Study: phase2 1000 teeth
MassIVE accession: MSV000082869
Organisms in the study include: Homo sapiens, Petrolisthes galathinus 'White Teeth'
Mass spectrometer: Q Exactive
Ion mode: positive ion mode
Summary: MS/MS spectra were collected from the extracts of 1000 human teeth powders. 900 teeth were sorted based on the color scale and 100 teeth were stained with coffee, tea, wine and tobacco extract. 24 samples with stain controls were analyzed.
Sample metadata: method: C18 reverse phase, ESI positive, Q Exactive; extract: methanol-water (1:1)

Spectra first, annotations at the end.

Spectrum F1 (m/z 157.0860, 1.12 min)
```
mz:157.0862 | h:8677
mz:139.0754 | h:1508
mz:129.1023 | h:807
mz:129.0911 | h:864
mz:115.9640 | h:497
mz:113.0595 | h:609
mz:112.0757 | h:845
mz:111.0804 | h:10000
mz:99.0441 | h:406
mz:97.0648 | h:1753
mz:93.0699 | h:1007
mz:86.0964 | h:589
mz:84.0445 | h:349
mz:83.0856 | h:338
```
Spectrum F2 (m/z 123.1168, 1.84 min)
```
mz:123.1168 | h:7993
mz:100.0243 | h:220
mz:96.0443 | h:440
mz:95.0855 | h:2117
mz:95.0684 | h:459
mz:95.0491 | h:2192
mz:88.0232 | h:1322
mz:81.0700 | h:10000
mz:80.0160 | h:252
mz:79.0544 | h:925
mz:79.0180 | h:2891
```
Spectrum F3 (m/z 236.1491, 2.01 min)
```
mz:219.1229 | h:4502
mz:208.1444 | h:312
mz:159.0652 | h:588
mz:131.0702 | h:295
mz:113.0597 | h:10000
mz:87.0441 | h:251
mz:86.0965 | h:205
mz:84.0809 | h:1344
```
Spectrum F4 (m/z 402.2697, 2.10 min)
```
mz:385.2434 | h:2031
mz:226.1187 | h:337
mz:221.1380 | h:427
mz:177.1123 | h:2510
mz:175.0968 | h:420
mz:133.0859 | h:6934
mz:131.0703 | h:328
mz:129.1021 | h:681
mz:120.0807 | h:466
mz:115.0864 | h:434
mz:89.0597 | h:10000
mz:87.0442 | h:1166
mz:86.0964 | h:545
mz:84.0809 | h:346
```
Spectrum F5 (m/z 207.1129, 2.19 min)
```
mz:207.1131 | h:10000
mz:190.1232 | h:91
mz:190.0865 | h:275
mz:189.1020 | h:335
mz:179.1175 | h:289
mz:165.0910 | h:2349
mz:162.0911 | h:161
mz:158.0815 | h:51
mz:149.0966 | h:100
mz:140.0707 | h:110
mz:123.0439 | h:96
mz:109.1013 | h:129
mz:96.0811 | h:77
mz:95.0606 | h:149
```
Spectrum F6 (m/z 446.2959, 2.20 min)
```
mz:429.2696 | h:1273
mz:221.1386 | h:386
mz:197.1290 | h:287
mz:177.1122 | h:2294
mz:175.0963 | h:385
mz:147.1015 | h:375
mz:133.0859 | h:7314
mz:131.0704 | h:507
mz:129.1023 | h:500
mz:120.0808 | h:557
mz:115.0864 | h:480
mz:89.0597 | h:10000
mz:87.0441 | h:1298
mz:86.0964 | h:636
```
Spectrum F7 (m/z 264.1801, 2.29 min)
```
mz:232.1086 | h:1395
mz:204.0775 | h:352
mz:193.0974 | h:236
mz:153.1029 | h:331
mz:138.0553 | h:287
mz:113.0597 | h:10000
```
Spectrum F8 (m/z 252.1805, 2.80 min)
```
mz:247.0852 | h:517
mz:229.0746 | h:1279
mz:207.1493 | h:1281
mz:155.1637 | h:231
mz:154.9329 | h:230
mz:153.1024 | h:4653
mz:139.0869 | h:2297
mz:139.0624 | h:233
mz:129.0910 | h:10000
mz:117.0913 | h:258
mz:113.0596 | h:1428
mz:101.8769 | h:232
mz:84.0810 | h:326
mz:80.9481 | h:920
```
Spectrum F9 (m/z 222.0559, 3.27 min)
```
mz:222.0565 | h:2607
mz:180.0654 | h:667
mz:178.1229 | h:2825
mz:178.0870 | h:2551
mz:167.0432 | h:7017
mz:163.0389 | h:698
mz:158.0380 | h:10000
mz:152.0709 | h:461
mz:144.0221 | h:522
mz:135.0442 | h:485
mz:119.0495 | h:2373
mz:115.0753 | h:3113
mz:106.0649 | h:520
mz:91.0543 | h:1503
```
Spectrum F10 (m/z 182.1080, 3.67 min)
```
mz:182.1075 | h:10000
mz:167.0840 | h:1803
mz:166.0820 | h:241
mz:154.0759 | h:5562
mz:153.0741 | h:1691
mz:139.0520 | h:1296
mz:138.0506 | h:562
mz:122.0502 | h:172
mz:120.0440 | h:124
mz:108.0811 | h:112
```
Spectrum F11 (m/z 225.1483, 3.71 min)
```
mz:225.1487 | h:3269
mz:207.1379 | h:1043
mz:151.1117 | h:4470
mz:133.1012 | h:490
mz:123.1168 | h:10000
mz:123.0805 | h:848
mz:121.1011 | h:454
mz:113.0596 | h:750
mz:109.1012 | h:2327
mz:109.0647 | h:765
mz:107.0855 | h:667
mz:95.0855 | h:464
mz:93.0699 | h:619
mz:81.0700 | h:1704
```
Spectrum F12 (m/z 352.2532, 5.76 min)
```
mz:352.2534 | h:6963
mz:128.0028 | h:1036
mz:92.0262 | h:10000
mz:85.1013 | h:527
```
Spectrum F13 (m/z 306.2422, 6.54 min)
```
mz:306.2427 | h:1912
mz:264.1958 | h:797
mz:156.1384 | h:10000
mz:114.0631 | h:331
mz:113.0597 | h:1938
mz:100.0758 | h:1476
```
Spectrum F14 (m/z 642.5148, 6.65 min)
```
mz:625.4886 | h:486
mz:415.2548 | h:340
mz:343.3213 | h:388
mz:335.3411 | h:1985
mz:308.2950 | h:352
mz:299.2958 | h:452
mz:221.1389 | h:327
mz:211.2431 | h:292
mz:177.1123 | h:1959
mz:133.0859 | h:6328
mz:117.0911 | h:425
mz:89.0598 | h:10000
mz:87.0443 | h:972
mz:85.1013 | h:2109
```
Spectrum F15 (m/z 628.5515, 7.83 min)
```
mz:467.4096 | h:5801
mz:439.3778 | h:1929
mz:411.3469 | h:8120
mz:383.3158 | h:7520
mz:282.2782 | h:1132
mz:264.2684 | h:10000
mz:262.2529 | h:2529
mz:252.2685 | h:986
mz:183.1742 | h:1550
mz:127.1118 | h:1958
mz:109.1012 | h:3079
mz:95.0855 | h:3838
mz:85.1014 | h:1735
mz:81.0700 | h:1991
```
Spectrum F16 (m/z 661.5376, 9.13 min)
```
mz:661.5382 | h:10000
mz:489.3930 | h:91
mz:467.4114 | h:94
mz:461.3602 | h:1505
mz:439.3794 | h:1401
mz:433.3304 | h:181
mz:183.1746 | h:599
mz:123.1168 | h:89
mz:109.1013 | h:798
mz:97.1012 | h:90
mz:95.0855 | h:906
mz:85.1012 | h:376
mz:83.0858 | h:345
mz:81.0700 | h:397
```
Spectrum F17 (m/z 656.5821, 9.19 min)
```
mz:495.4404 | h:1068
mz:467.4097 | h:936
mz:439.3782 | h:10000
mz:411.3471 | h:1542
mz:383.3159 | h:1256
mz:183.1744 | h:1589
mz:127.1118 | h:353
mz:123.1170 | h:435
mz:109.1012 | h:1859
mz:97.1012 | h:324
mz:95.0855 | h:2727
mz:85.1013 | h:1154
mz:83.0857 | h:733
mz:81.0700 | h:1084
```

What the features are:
F1 (157.0860): Fragment formulas: 139.0754 C8H11O2+, 111.0804 C7H11O+, 97.0648 C6H9O+. The ion is C8H13O3+.
F2 (123.1168): The ion is C9H15+.
F3 (236.1491): The ion is C10H22NO5+.
F4 (402.2697): Likely formula C17H36O9 ([M+NH4]+, ion C17H40NO9+).
Chance of each structure for C17H36O9 [M+NH4]+: COCCOCCOCCOCCOCCOCCOCCOCCO (0.23); OCCOCCOCCOCCCOCCOCCOCCOCCO (in silico) (0.06); OCCOCCOCCCOCCOCCOCCOCCOCCO (in silico) (0.03); something else (0.68)
F5 (207.1129): Fragments: 190.0865 C11H12NO2+, 189.1020 C11H13N2O+, 179.1175 C10H15N2O+, 165.0910 C10H13O2+. Likely formula C11H14N2O2 ([M+H]+, ion C11H15N2O2+).
Chance of each structure for C11H14N2O2 [M+H]+: 3-diazo-1,8,8-trimethylbicyclo[3.2.1]octane-2,4-dione, CC12CCC(C(=O)C(=[N+]=[N-])C1=O)C2(C)C (0.09); 1-(2-diazoacetyl)-3,3-dimethylbicyclo[2.2.1]heptan-2-one, CC1(C)C(=O)C2(C(=O)C=[N+]=[N-])CCC1C2 (0.03); something else (0.88)
F6 (446.2959): Likely formula C19H40O10 ([M+NH4]+, ion C19H44NO10+). Likely class: Organooxygen compounds.
Chance of each structure for C19H40O10 [M+NH4]+: CC(O)COCCOCCOCCOCCOCCOCCOCCOCCO (0.27); CC(CO)OCCOCCOCCOCCOCCOCCOCCOCCO (in silico) (0.09); nonaethylene glycol monomethyl ether, COCCOCCOCCOCCOCCOCCOCCOCCOCCO (0.07); OCCCOCCOCCOCCOCCOCCOCCOCCOCCO (in silico) (0.04); something else (0.53)
F7 (264.1801): The ion is C12H26NO5+.
F8 (252.1805): Likely formula C11H22O5 ([M+NH4]+, ion C11H26NO5+).
Chance of each structure for C11H22O5 [M+NH4]+: 2-[2-(2-hydroxyethoxy)ethoxy]ethyl 2-methylbutanoate, CCC(C)C(=O)OCCOCCOCCO (0.21); CC(C)CC(=O)OCCOCCOCCO (in silico) (0.08); 2-[2-(2-hydroxyethoxy)ethoxy]ethyl pentanoate, CCCCC(=O)OCCOCCOCCO (0.07); something else (0.64)
F9 (222.0559): Likely formula C9H13NO2S ([M+Na]+, ion C9H13NNaO2S+). Another ion of the same compound would help confirm this.
F10 (182.1080): No annotation.
F11 (225.1483): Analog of Geranic acid (CC(C)=CCCC(C)=CC(=O)O); mass difference +56.0262, +C3H4O. Formula C13H20O3, [M+H]+. The link is tentative.
F12 (352.2532): Unassigned.
F13 (306.2422): Peaks explained: 156.1384 C9H18NO+, 113.0597 C6H9O2+, 100.0758 C5H10NO+. The ion is C19H32NO2+.
F14 (642.5148): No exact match. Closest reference: Polidocanol, CCCCCCCCCCCCOCCOCCOCCOCCOCCOCCOCCOCCOCCO ([M+NH4]+ 600.4681), shifted by +42.0470 (+C3H6). That gives C33H68O10 ([M+NH4]+). The formula is firmer than the structure.
F15 (628.5515): Fragment formulas: 411.3469 C25H47O4+, 264.2684 C18H34N+. The ion is C37H74NO6+.
F16 (661.5376): Peaks explained: 461.3602 C27H50NaO4+, 439.3794 C27H51O4+, 183.1746 C12H23O+, 109.1013 C8H13+, 95.0855 C7H11+, 81.0700 C6H9+. Best ion formula, uncertain: C39H74NaO6+.
F17 (656.5821): triacylglycerol; TG 36:0; C39H74O6; [M+NH4]+.
